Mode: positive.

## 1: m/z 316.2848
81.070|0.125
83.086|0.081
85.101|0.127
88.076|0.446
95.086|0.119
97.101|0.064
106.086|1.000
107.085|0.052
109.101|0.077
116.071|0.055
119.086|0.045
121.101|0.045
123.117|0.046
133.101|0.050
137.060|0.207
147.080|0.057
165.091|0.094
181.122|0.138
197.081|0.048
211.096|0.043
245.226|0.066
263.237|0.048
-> The ion is C18H38NO3+. (p = 1.00). Retention time: 9.6 min.
Peaks: 81.070 = C6H9+; 83.086 = C6H11+; 85.101 = C6H13+; 95.086 = C7H11+; 97.101 = C7H13+; 107.085 = C8H11+; 109.101 = C8H13+; 119.086 = C9H11+ (loss of C9H27NO3); 121.101 = C9H13+ (loss of C9H25NO3); 123.117 = C9H15+ (loss of C9H23NO3); 133.101 = C10H13+ (loss of C8H25NO3); 245.226 = C18H29+ (loss of H9NO3); 263.237 = C18H31O+ (loss of 2 H2O + NH3)

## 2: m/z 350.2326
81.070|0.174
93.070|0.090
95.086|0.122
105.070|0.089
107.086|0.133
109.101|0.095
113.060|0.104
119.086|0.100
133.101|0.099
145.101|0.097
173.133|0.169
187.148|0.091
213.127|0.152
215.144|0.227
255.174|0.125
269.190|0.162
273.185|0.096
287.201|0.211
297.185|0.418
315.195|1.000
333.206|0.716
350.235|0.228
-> Likely formula C20H28O4 ([M+NH4]+, ion C20H32NO4+). (p = 0.98). Retention time: 9.6 min.
Peaks: 81.070 = C6H9+; 93.070 = C7H9+; 95.086 = C7H11+; 105.070 = C8H9+; 107.086 = C8H11+; 109.101 = C8H13+; 113.060 = C6H9O2+; 119.086 = C9H11+; 133.101 = C10H13+; 145.101 = C11H13+; 173.133 = C13H17+ (loss of C7H15NO4); 187.148 = C14H19+ (loss of C6H13NO4); 215.144 = C15H19O+ (loss of C5H13NO3); 255.174 = C18H23O+ (loss of C2H9NO3); 269.190 = C19H25O+ (loss of CH7NO3); 273.185 = C18H25O2+ (loss of C2H7NO2); 287.201 = C19H27O2+ (loss of CH5NO2); 297.185 = C20H25O2+ (loss of 2 H2O + NH3); 315.195 = C20H27O3+ (loss of H2O + NH3); 333.206 = C20H29O4+ (loss of NH3); 350.235 = C20H32NO4+ (precursor)

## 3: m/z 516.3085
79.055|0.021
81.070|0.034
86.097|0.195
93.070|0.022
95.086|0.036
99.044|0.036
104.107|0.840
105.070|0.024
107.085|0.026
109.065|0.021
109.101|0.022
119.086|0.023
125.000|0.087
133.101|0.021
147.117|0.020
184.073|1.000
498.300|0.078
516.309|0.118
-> LPC 18:4, C26H46NO7P, [M+H]+; lysophosphatidylcholine by its class-specific fragments. Retention time: 9.6 min.
Peaks: 86.097 = C5H12N+; 104.107 = C5H14NO+; 125.000 = C2H6O4P+; 184.073 = C5H15NO4P+; 516.309 = C26H47NO7P+ (precursor)

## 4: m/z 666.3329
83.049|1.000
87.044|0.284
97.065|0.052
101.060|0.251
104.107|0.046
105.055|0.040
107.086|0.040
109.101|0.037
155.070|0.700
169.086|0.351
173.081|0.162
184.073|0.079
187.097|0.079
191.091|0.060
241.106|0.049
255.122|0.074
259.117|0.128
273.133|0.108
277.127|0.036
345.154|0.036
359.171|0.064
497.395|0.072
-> Likely formula C30H48O15 ([M+NH4]+, ion C30H52NO15+). Class: Carboxylic acids and derivatives. (p = 0.98). Retention time: 9.6 min.
Peaks: 83.049 = C5H7O+; 87.044 = C4H7O2+; 97.065 = C6H9O+; 101.060 = C5H9O2+; 155.070 = C8H11O3+; 169.086 = C9H13O3+; 173.081 = C8H13O4+; 187.097 = C9H15O4+; 191.091 = C8H15O5+; 241.106 = C12H17O5+; 255.122 = C13H19O5+; 259.117 = C12H19O6+; 273.133 = C13H21O6+; 359.171 = C17H27O8+

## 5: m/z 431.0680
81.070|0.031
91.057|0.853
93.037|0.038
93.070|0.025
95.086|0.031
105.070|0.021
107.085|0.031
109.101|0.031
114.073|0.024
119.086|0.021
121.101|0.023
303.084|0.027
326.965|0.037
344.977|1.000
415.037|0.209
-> Unassigned. Retention time: 9.7 min.

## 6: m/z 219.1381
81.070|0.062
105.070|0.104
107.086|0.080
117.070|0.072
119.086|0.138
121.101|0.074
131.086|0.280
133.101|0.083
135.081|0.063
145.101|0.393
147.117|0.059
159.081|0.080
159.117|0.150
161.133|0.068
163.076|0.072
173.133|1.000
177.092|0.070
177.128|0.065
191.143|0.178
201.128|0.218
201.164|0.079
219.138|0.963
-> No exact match. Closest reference: parthenolide, C=C1C(=O)OC2C1CCC(C)=CCCC1(C)OC21 ([M+H-H2O]+ 231.1380), shifted by -12.0000 (-C). That gives C14H19O2+. Treat the relationship as a lead only. Retention time: 9.7 min.
Peaks: 81.070 = C6H9+ (loss of C8H10O2); 105.070 = C8H9+ (loss of C6H10O2); 107.086 = C8H11+ (loss of C6H8O2); 117.070 = C9H9+ (loss of C5H10O2); 119.086 = C9H11+ (loss of C5H8O2); 121.101 = C9H13+ (loss of C5H6O2); 131.086 = C10H11+ (loss of C4H8O2); 133.101 = C10H13+ (loss of C4H6O2); 135.081 = C9H11O+ (loss of C5H8O); 145.101 = C11H13+ (loss of C3H6O2); 147.117 = C11H15+ (loss of C3H4O2); 159.081 = C11H11O+ (loss of C3H8O); 159.117 = C12H15+ (loss of C2H4O2); 163.076 = C10H11O2+ (loss of C4H8); 173.133 = C13H17+ (loss of CH2O2); 177.092 = C11H13O2+ (loss of C3H6); 177.128 = C12H17O+ (loss of C2H2O); 191.143 = C13H19O+ (loss of CO); 201.128 = C14H17O+ (loss of H2O); 219.138 = C14H19O2+ (precursor)

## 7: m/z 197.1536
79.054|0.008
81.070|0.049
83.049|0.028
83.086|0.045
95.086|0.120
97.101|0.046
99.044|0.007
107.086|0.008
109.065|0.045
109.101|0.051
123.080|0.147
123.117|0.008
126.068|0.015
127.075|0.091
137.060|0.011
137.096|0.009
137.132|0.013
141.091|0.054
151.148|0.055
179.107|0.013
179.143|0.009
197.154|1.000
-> The ion is C12H21O2+. (p = 1.00). Retention time: 9.7 min.
Peaks: 79.054 = C6H7+ (loss of C6H14O2); 81.070 = C6H9+ (loss of C6H12O2); 83.049 = C5H7O+ (loss of C7H14O); 83.086 = C6H11+ (loss of C6H10O2); 95.086 = C7H11+ (loss of C5H10O2); 97.101 = C7H13+ (loss of C5H8O2); 99.044 = C5H7O2+ (loss of C7H14); 107.086 = C8H11+ (loss of C4H10O2); 109.065 = C7H9O+ (loss of C5H12O); 109.101 = C8H13+ (loss of C4H8O2); 123.080 = C8H11O+ (loss of C4H10O); 123.117 = C9H15+ (loss of C3H6O2); 127.075 = C7H11O2+ (loss of C5H10); 137.096 = C9H13O+ (loss of C3H8O); 137.132 = C10H17+ (loss of C2H4O2); 141.091 = C8H13O2+ (loss of C4H8); 151.148 = C11H19+ (loss of CH2O2); 179.143 = C12H19O+ (loss of H2O); 197.154 = C12H21O2+ (precursor)

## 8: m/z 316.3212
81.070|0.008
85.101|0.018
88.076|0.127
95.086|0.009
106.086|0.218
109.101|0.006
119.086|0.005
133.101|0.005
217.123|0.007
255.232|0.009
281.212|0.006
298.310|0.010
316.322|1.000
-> The ion is C19H42NO2+. (p = 1.00). Retention time: 9.7 min.
Peaks: 85.101 = C6H13+; 95.086 = C7H11+; 298.310 = C19H40NO+ (loss of H2O); 316.322 = C19H42NO2+ (precursor)

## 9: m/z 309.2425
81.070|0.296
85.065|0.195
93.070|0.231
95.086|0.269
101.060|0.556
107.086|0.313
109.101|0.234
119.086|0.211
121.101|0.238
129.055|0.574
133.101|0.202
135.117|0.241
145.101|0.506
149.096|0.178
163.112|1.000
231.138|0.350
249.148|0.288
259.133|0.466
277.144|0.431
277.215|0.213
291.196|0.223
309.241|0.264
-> The ion is C19H33O3+. (p = 0.99). Retention time: 9.7 min.
Peaks: 81.070 = C6H9+; 85.065 = C5H9O+; 93.070 = C7H9+; 95.086 = C7H11+; 101.060 = C5H9O2+; 107.086 = C8H11+; 109.101 = C8H13+; 119.086 = C9H11+ (loss of C10H22O3); 121.101 = C9H13+ (loss of C10H20O3); 129.055 = C6H9O3+ (loss of C13H24); 133.101 = C10H13+ (loss of C9H20O3); 135.117 = C10H15+ (loss of C9H18O3); 145.101 = C11H13+ (loss of C8H20O3); 149.096 = C10H13O+ (loss of C9H20O2); 163.112 = C11H15O+ (loss of C8H18O2); 309.241 = C19H33O3+ (precursor)

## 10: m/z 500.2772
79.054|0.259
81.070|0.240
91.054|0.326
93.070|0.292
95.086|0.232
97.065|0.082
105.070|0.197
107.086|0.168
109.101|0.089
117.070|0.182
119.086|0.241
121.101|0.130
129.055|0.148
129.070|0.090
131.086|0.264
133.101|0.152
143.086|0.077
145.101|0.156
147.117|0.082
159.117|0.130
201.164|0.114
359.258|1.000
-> Lipid: LPE 20:5 (C25H42NO7P, [M+H]+). Retention time: 9.8 min.
Peaks: 79.054 = C6H7+; 81.070 = C6H9+; 91.054 = C7H7+; 93.070 = C7H9+; 95.086 = C7H11+; 97.065 = C6H9O+; 105.070 = C8H9+; 107.086 = C8H11+; 109.101 = C8H13+; 117.070 = C9H9+; 119.086 = C9H11+; 121.101 = C9H13+; 129.055 = C6H9O3+; 129.070 = C10H9+; 131.086 = C10H11+; 133.101 = C10H13+; 143.086 = C11H11+; 145.101 = C11H13+; 147.117 = C11H15+; 159.117 = C12H15+; 201.164 = C15H21+; 359.258 = C23H35O3+ (loss of C2H8NO4P)

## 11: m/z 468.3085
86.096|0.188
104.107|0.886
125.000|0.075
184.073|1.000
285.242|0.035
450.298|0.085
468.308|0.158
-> lysophosphatidylcholine; LPC 14:0; C22H46NO7P; [M+H]+. Retention time: 9.8 min.
Peaks: 86.096 = C5H12N+; 104.107 = C5H14NO+; 125.000 = C2H6O4P+; 184.073 = C5H15NO4P+; 450.298 = C22H45NO6P+ (loss of H2O); 468.308 = C22H47NO7P+ (precursor)

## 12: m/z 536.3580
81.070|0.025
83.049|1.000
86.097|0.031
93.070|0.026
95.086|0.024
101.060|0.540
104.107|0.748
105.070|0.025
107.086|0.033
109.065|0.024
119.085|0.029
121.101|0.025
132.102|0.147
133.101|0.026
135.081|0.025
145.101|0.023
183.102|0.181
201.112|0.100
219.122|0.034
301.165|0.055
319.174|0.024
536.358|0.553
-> The ion is C30H50NO7+. (p = 0.94). Retention time: 9.8 min.
Peaks: 83.049 = C5H7O+; 101.060 = C5H9O2+; 104.107 = C5H14NO+; 132.102 = C6H14NO2+; 183.102 = C10H15O3+; 201.112 = C10H17O4+; 301.165 = C15H25O6+; 536.358 = C30H50NO7+ (precursor)

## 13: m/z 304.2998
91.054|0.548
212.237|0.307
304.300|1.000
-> Benzododecinium, CCCCCCCCCCCC[N+](C)(C)Cc1ccccc1 or a close isomer (C21H38N, [M]+). Class: Benzene and substituted derivatives. (p = 0.97). Retention time: 9.8 min.
Chance of each structure for C21H38N [M]+: Benzododecinium, CCCCCCCCCCCC[N+](C)(C)Cc1ccccc1 (97%); none of these (3%)
Peaks: 91.054 = C7H7+; 212.237 = C14H30N+ (loss of C7H8); 304.300 = C21H38N+ (precursor)

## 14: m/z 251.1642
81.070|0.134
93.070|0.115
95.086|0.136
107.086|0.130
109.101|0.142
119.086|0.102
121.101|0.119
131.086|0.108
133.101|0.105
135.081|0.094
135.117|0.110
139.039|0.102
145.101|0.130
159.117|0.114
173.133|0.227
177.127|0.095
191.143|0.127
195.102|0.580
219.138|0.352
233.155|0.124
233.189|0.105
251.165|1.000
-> Likely formula C15H22O3 ([M+H]+, ion C15H23O3+). (p = 0.94). Retention time: 9.8 min.
Peaks: 81.070 = C6H9+ (loss of C9H14O3); 93.070 = C7H9+ (loss of C8H14O3); 95.086 = C7H11+ (loss of C8H12O3); 107.086 = C8H11+ (loss of C7H12O3); 109.101 = C8H13+ (loss of C7H10O3); 119.086 = C9H11+ (loss of C6H12O3); 121.101 = C9H13+ (loss of C6H10O3); 131.086 = C10H11+ (loss of C5H12O3); 133.101 = C10H13+ (loss of C5H10O3); 135.081 = C9H11O+ (loss of C6H12O2); 135.117 = C10H15+ (loss of C5H8O3); 139.039 = C7H7O3+ (loss of C8H16); 145.101 = C11H13+ (loss of C4H10O3); 159.117 = C12H15+ (loss of C3H8O3); 173.133 = C13H17+ (loss of C2H6O3); 177.127 = C12H17O+ (loss of C3H6O2); 191.143 = C13H19O+ (loss of C2H4O2); 195.102 = C11H15O3+ (loss of C4H8); 219.138 = C14H19O2+ (loss of CH4O); 251.165 = C15H23O3+ (precursor)

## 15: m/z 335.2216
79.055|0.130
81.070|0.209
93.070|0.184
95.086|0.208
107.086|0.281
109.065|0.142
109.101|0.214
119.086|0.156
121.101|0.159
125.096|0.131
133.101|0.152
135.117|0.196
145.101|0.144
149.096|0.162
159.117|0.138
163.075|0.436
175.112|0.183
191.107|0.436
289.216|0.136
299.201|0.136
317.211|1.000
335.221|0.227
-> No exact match. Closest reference: FA 18:2;O3 ([M+H-2H2O]+ 293.2111), shifted by +42.0106 (+C2H2O). Ion formula C20H31O4+. The scaffold is a hypothesis. Retention time: 9.8 min.
Peaks: 79.055 = C6H7+; 81.070 = C6H9+; 93.070 = C7H9+; 95.086 = C7H11+; 107.086 = C8H11+; 109.065 = C7H9O+; 109.101 = C8H13+; 119.086 = C9H11+; 121.101 = C9H13+; 125.096 = C8H13O+; 133.101 = C10H13+; 135.117 = C10H15+; 145.101 = C11H13+ (loss of C9H18O4); 149.096 = C10H13O+ (loss of C10H18O3); 159.117 = C12H15+ (loss of C8H16O4); 163.075 = C10H11O2+ (loss of C10H20O2); 175.112 = C12H15O+ (loss of C8H16O3); 191.107 = C12H15O2+ (loss of C8H16O2); 289.216 = C19H29O2+ (loss of CH2O2); 299.201 = C20H27O2+ (loss of 2 H2O); 317.211 = C20H29O3+ (loss of H2O); 335.221 = C20H31O4+ (precursor)

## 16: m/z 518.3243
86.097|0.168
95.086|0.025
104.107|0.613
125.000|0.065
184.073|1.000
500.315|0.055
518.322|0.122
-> Level 3: LPC 18:3 | C26H48NO7P | [M+H]+. The chain is known only by its carbons and double bonds. Retention time: 9.8 min.
Peaks: 86.097 = C5H12N+; 104.107 = C5H14NO+; 125.000 = C2H6O4P+; 184.073 = C5H15NO4P+; 500.315 = C26H47NO6P+ (loss of H2O); 518.322 = C26H49NO7P+ (precursor)

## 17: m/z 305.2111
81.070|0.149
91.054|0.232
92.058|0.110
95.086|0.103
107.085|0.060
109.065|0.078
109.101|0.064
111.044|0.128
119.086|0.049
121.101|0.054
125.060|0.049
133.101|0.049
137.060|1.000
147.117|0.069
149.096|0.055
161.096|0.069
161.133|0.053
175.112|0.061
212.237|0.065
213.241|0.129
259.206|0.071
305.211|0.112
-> The ion is C19H29O3+. (p = 0.98). Retention time: 9.9 min.
Peaks: 81.070 = C6H9+; 91.054 = C7H7+; 95.086 = C7H11+; 107.085 = C8H11+ (loss of C11H18O3); 109.065 = C7H9O+ (loss of C12H20O2); 109.101 = C8H13+ (loss of C11H16O3); 111.044 = C6H7O2+ (loss of C13H22O); 119.086 = C9H11+ (loss of C10H18O3); 121.101 = C9H13+ (loss of C10H16O3); 125.060 = C7H9O2+ (loss of C12H20O); 133.101 = C10H13+ (loss of C9H16O3); 137.060 = C8H9O2+ (loss of C11H20O); 147.117 = C11H15+ (loss of C8H14O3); 149.096 = C10H13O+ (loss of C9H16O2); 161.096 = C11H13O+ (loss of C8H16O2); 161.133 = C12H17+ (loss of C7H12O3); 175.112 = C12H15O+ (loss of C7H14O2); 259.206 = C18H27O+ (loss of CH2O2); 305.211 = C19H29O3+ (precursor)

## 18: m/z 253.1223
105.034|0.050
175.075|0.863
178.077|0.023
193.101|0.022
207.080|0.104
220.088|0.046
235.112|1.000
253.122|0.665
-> Likely formula C17H16O2 ([M+H]+, ion C17H17O2+). (p = 0.99). Retention time: 9.9 min.
Peaks: 105.034 = C7H5O+ (loss of C10H12O); 175.075 = C11H11O2+ (loss of C6H6); 207.080 = C15H11O+ (loss of C2H6O); 235.112 = C17H15O+ (loss of H2O); 253.122 = C17H17O2+ (precursor)

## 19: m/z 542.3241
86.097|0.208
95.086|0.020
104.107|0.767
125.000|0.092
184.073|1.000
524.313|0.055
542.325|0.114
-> [M+H]+ of LPC 20:5, C28H48NO7P (rule-based lipid annotation). Retention time: 9.9 min.
Peaks: 86.097 = C5H12N+; 104.107 = C5H14NO+; 125.000 = C2H6O4P+; 184.073 = C5H15NO4P+; 524.313 = C28H47NO6P+ (loss of H2O); 542.325 = C28H49NO7P+ (precursor)

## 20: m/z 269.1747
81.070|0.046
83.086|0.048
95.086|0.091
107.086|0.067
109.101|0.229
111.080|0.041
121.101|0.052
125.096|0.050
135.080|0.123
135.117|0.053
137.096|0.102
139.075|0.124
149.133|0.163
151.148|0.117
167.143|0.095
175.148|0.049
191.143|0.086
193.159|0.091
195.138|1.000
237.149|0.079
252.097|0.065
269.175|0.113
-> Likely formula C15H24O4 ([M+H]+, ion C15H25O4+). (p = 0.91). Retention time: 9.9 min.
Peaks: 81.070 = C6H9+ (loss of C9H16O4); 83.086 = C6H11+ (loss of C9H14O4); 95.086 = C7H11+ (loss of C8H14O4); 107.086 = C8H11+ (loss of C7H14O4); 109.101 = C8H13+ (loss of C7H12O4); 111.080 = C7H11O+ (loss of C8H14O3); 121.101 = C9H13+ (loss of C6H12O4); 125.096 = C8H13O+ (loss of C7H12O3); 135.080 = C9H11O+ (loss of C6H14O3); 135.117 = C10H15+ (loss of C5H10O4); 137.096 = C9H13O+ (loss of C6H12O3); 139.075 = C8H11O2+ (loss of C7H14O2); 149.133 = C11H17+ (loss of C4H8O4); 151.148 = C11H19+ (loss of C4H6O4); 167.143 = C11H19O+ (loss of C4H6O3); 175.148 = C13H19+ (loss of C2H6O4); 191.143 = C13H19O+ (loss of C2H6O3); 193.159 = C13H21O+ (loss of C2H4O3); 195.138 = C12H19O2+ (loss of C3H6O2); 237.149 = C14H21O3+ (loss of CH4O); 269.175 = C15H25O4+ (precursor)

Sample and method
Source given for the study: environmental samples
MS platform: Q Exactive
Study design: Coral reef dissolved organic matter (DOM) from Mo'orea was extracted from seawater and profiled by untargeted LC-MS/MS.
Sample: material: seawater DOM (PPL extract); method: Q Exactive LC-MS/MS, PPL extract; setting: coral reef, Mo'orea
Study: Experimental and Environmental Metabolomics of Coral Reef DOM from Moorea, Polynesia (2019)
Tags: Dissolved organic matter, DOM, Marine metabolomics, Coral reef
